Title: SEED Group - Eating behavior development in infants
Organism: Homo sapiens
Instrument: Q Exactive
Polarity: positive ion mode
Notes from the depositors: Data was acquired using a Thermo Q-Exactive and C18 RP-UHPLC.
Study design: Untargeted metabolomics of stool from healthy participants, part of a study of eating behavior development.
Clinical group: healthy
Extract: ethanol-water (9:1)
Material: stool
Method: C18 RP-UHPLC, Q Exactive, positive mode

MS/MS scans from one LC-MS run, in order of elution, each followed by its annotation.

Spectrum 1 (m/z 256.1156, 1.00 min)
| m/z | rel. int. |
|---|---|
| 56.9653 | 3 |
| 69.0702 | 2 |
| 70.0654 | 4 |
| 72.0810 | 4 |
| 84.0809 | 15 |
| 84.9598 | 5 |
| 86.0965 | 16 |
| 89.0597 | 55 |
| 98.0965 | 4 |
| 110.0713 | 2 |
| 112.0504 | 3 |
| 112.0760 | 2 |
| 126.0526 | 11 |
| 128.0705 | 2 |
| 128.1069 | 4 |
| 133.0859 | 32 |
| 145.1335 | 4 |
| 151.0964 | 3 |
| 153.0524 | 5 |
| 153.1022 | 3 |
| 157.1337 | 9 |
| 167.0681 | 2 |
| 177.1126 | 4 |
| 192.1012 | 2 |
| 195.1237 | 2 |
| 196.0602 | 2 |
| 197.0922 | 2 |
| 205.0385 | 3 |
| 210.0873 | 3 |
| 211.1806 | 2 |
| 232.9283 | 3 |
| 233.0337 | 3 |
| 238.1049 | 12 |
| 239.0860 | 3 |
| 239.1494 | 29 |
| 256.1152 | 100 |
Assigned ions: 238.1049 C10H17NNaO4+, 153.0524 C6H10NaO3+, 126.0526 C4H9NNaO2+, 89.0597 C4H9O2+, 86.0965 C5H12N+, 84.0809 C5H10N+. Likely formula C10H19NO5 ([M+Na]+, ion C10H19NNaO5+).
Possible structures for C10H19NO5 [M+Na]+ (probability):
- 0.27 Hopantenic acid, CC(C)(CO)C(O)C(=O)NCCCC(=O)O
- 0.08 CC(CNC(=O)C(O)C(C)(C)CO)C(=O)O
- 0.65 none of these

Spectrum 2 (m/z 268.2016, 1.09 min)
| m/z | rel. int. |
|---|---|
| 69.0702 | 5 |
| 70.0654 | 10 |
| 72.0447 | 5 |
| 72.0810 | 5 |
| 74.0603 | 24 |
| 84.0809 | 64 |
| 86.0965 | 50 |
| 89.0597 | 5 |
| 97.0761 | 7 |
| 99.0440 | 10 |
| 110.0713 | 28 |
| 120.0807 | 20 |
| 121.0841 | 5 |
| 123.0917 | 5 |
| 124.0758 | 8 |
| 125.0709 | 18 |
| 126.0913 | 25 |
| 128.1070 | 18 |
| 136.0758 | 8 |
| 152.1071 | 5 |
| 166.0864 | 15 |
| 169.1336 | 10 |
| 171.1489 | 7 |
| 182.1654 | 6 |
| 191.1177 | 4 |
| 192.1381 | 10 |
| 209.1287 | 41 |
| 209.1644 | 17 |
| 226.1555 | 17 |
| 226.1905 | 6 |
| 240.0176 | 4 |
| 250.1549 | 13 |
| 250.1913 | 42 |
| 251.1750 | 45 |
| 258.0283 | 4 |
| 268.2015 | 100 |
Fragment formulas: 86.0965 C5H12N+, 84.0809 C5H10N+. Likely formula C14H22N2O2 ([M+NH4]+, ion C14H26N3O2+).
Possible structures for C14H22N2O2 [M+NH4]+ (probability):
- 0.13 CC(=O)NCCCCCNCc1ccccc1O
- 0.87 none of these

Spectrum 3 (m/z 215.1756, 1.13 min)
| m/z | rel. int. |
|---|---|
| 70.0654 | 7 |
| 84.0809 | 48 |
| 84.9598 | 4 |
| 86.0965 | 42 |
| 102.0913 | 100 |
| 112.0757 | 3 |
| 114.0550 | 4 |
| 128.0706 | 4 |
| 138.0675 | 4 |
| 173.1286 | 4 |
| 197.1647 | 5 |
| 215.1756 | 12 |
Main product ions: 102.0913 C5H12NO+, 86.0965 C5H12N+, 70.0654 C4H8N+. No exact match. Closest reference: H-Ile-Pro-OH, CCC(C)C(N)C(=O)N1CCCC1C(=O)O ([M+H]+ 229.1547), shifted by -13.9793 (+H2 -O). So [M+H]+ of C11H22N2O2. Treat the relationship as a lead only.

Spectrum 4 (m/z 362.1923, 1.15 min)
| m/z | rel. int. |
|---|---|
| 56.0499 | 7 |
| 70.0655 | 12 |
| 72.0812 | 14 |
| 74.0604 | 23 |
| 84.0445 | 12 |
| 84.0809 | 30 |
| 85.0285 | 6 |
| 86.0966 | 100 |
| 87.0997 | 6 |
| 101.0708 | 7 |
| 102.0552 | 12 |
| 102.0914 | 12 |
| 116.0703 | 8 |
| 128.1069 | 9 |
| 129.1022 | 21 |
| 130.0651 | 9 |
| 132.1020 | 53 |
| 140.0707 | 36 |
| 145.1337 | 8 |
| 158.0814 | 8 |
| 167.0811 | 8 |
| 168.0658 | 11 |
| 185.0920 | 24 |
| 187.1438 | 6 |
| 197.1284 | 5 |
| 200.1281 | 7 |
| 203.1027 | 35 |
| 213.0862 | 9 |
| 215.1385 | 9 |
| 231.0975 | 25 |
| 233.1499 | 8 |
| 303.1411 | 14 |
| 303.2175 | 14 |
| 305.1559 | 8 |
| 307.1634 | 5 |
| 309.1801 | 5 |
Peaks explained: 231.0975 C9H15N2O5+, 203.1027 C8H15N2O4+, 140.0707 C7H10NO2+, 132.1020 C6H14NO2+, 86.0966 C5H12N+, 84.0809 C5H10N+. Likely formula C15H27N3O7 ([M+H]+, ion C15H28N3O7+).

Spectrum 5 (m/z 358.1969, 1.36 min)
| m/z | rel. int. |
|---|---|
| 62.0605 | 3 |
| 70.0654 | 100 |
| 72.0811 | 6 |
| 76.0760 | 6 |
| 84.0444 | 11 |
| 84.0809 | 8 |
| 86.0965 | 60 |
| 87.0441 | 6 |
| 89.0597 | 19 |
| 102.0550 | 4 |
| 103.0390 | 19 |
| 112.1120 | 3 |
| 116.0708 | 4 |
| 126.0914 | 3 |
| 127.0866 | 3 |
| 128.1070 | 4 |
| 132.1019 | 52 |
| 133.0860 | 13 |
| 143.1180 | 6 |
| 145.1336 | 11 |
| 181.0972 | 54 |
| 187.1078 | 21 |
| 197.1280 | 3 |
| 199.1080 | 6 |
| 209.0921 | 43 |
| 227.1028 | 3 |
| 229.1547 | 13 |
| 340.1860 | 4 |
Assigned ions: 209.0921 C10H13N2O3+, 187.1078 C8H15N2O3+, 181.0972 C9H13N2O2+, 132.1019 C6H14NO2+, 86.0965 C5H12N+, 70.0654 C4H8N+. Likely formula C16H27N3O6 ([M+H]+, ion C16H28N3O6+).
Possible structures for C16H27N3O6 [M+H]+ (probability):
- 0.12 Pro-Glu-Ile, CCC(C)C(NC(=O)C(CCC(=O)O)NC(=O)C1CCCN1)C(=O)O
- 0.03 Glu-Ile-Pro, CCC(C)C(NC(=O)C(N)CCC(=O)O)C(=O)N1CCCC1C(=O)O
- 0.85 none of these

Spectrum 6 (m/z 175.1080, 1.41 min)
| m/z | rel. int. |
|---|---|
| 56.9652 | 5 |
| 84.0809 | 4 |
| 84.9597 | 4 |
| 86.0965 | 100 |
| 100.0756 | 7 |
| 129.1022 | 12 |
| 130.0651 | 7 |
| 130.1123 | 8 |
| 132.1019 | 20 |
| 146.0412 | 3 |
Peaks explained: 132.1019 C6H14NO2+, 129.1022 C6H13N2O+, 100.0756 C5H10NO+, 86.0965 C5H12N+. Likely formula C7H14N2O3 ([M+H]+, ion C7H15N2O3+). Likely class: Carboxylic acids and derivatives.
Possible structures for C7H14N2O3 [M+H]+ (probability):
- 0.40 2-(carbamoylamino)-3-methylpentanoic acid, CCC(C)C(NC(N)=O)C(=O)O
- 0.04 CC(C)CC(NC(N)=O)C(=O)O
- 0.56 none of these

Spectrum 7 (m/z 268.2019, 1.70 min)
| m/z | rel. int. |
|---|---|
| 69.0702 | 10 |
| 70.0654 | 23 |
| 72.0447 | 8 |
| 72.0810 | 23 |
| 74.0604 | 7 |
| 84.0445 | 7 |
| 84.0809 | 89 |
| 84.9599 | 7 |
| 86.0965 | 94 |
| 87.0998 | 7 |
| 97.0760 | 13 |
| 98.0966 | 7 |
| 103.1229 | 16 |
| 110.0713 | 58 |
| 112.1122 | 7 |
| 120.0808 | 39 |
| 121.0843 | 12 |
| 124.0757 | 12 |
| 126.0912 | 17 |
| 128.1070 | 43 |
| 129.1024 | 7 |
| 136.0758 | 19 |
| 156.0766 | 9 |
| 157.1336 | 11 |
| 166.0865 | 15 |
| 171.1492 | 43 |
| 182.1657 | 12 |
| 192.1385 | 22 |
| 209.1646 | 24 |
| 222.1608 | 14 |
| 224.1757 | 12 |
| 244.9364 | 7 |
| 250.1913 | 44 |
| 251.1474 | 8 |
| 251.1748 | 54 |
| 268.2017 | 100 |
Fragment formulas: 86.0965 C5H12N+, 84.0809 C5H10N+. Likely formula C14H22N2O2 ([M+NH4]+, ion C14H26N3O2+).
Possible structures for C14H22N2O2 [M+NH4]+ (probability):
- 0.13 CC(=O)NCCCCCNCc1ccccc1O
- 0.87 none of these

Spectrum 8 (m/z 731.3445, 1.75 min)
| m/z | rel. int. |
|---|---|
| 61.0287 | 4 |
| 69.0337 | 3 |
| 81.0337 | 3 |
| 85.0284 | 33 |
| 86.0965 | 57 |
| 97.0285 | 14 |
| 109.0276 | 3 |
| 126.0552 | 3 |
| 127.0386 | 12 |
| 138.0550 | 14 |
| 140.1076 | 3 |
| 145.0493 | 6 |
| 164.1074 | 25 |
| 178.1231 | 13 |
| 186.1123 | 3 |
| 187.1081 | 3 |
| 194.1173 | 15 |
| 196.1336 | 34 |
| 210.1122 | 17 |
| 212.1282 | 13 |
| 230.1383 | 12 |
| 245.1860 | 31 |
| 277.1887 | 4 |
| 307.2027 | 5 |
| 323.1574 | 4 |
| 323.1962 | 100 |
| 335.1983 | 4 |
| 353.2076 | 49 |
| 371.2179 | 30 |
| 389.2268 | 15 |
Assigned ions: 353.2076 C18H29N2O5+, 323.1962 C17H27N2O4+, 86.0965 C5H12N+. The ion is best explained as C30H55N2O18+.

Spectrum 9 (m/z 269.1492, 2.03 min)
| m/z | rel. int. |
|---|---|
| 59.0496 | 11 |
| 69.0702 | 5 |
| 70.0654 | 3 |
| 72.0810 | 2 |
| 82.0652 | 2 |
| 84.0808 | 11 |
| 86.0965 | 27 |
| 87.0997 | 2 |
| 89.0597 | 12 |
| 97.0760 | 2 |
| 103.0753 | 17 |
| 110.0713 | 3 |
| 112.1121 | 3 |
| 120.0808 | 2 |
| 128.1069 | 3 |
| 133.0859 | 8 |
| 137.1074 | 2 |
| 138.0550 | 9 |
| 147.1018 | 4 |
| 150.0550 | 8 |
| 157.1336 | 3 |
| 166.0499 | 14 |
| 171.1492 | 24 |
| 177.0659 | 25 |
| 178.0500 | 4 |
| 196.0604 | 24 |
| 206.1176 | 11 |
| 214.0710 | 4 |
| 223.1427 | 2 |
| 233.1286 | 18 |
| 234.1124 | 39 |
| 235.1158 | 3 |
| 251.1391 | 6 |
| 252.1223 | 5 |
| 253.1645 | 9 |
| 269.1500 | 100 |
Fragments: 234.1124 C13H16NO3+, 196.0604 C9H10NO4+, 171.1492 C9H19N2O+, 86.0965 C5H12N+. Ion C13H21N2O4+; neutral C13H20N2O4, RDBE 5; structure open.

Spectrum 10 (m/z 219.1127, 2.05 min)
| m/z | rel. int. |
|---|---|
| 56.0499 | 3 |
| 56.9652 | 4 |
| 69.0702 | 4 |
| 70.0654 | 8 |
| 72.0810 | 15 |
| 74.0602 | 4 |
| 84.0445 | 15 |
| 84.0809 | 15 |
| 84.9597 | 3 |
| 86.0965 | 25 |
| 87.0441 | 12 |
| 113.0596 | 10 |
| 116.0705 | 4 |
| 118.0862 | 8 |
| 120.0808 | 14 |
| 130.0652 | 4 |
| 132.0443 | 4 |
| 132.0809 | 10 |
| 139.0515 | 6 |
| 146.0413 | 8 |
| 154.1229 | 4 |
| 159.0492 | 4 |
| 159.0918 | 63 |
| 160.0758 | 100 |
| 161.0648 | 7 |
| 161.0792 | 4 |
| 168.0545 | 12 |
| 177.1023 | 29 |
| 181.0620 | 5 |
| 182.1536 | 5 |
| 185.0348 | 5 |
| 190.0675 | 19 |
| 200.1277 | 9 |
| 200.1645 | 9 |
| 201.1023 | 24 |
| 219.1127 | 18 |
Fragments: 201.1023 C12H13N2O+, 177.1023 C10H13N2O+, 160.0758 C10H10NO+, 159.0918 C10H11N2+, 84.0809 C5H10N+, 84.0445 C4H6NO+. Likely formula C12H14N2O2 ([M+H]+, ion C12H15N2O2+). Likely class: Indoles and derivatives.
Possible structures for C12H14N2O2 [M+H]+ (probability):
- 0.43 N-Acetylserotonin, CC(=O)NCCc1c[nH]c2ccc(O)cc12
- 0.57 none of these

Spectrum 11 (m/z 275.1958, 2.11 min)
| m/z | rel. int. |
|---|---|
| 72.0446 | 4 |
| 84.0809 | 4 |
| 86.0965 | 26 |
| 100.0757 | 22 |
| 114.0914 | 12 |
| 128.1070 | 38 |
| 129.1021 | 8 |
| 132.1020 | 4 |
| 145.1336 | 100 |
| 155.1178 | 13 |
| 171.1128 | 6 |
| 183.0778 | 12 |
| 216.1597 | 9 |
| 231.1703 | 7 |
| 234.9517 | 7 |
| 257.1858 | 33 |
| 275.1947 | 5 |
Peaks explained: 257.1858 C13H25N2O3+, 155.1178 C8H15N2O+, 145.1336 C7H17N2O+, 128.1070 C7H14NO+, 100.0757 C5H10NO+, 86.0965 C5H12N+. Likely formula C13H26N2O4 ([M+H]+, ion C13H27N2O4+).
Possible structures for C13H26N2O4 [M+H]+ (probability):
- 0.21 CC(=O)NCCCCCNC(=O)C(O)C(C)(C)CO (in silico)
- 0.79 none of these

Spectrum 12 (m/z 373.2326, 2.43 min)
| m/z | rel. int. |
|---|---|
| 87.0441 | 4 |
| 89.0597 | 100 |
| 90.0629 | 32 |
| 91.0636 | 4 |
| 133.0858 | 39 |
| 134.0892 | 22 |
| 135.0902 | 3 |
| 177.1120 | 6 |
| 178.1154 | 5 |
Unknown.

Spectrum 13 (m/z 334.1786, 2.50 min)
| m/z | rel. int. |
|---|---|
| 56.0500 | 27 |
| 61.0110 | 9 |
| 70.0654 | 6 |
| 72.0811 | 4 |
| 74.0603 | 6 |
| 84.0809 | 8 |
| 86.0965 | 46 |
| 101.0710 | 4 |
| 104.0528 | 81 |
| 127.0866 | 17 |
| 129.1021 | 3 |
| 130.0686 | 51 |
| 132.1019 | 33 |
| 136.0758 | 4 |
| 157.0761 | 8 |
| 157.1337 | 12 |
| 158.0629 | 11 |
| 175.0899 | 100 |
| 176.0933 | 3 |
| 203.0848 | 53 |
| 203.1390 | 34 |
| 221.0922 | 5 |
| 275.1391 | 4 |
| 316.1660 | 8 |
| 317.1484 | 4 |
Peaks explained: 175.0899 C7H15N2OS+, 104.0528 C4H10NS+. Likely formula C14H27N3O4S ([M+H]+, ion C14H28N3O4S+). Likely class: Carboxylic acids and derivatives.
Possible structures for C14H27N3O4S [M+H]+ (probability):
- 0.20 Met-Ala-Leu, CSCCC(N)C(=O)NC(C)C(=O)NC(CC(C)C)C(=O)O
- 0.03 Met-Ala-Ile, CCC(C)C(NC(=O)C(C)NC(=O)C(N)CCSC)C(=O)O
- 0.77 none of these

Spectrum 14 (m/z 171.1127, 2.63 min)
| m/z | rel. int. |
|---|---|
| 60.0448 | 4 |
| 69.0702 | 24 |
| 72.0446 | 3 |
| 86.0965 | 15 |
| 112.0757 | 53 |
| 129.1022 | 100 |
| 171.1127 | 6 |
Assigned ions: 129.1022 C6H13N2O+, 112.0757 C6H10NO+, 86.0965 C5H12N+, 69.0702 C5H9+. The ion is C8H15N2O2+. May be an in-source fragment.

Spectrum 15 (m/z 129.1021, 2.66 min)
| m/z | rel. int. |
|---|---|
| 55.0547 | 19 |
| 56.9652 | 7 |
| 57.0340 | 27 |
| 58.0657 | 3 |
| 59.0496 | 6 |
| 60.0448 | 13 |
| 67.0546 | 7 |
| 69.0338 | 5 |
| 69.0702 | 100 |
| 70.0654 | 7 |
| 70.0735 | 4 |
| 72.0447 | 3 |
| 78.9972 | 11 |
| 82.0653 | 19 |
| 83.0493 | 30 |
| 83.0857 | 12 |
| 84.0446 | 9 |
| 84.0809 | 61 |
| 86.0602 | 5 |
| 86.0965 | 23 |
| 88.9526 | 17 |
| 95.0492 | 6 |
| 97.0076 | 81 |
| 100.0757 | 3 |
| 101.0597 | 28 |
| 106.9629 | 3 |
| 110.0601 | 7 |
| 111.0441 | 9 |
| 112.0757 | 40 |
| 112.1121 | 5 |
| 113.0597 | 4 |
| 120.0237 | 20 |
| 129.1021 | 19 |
The ion is C6H13N2O+. May be an in-source fragment.

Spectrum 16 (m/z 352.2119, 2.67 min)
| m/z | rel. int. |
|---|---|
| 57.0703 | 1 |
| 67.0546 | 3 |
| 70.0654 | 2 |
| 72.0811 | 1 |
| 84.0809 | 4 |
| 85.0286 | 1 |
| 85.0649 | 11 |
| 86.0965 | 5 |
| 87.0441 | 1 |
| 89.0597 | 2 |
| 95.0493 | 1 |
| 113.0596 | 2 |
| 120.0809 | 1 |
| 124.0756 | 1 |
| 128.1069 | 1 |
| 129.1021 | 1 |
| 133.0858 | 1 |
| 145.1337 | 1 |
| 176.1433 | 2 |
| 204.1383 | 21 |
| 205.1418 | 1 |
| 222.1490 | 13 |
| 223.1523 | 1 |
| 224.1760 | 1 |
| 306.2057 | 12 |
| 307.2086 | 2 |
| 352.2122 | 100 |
Main product ions: 306.2057 C18H28NO3+, 222.1490 C13H20NO2+, 204.1383 C13H18NO+. The ion is C19H30NO5+.

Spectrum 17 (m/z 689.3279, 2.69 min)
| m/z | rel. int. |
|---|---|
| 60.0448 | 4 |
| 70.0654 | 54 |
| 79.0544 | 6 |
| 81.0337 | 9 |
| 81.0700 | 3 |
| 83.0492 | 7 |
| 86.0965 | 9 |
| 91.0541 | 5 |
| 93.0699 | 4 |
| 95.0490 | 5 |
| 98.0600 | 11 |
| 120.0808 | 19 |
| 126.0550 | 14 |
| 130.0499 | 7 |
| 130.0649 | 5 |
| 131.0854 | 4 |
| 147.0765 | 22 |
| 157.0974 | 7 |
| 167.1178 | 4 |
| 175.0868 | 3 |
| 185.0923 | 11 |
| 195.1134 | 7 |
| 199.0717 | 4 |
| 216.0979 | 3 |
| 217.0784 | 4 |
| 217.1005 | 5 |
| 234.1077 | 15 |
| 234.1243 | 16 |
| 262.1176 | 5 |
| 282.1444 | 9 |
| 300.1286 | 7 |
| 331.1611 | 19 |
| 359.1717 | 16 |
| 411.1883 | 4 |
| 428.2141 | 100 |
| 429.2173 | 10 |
Fragments: 428.2141 C18H30N5O7+, 70.0654 C4H8N+. Likely formula C31H44N8O10 ([M+H]+, ion C31H45N8O10+).

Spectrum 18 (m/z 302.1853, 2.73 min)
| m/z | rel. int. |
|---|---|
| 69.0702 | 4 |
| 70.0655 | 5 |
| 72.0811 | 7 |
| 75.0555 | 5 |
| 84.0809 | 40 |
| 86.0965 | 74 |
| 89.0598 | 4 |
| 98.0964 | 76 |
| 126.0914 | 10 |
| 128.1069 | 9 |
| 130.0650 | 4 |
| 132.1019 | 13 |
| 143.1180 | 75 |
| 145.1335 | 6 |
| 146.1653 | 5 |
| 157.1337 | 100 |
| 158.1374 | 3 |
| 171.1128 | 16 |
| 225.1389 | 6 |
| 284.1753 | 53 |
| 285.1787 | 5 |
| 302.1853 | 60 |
Main product ions: 284.1753 C17H22N3O+, 157.1337 C8H17N2O+, 143.1180 C7H15N2O+, 98.0964 C6H12N+, 86.0965 C5H12N+, 84.0809 C5H10N+. Likely formula C17H23N3O2 ([M+H]+, ion C17H24N3O2+).
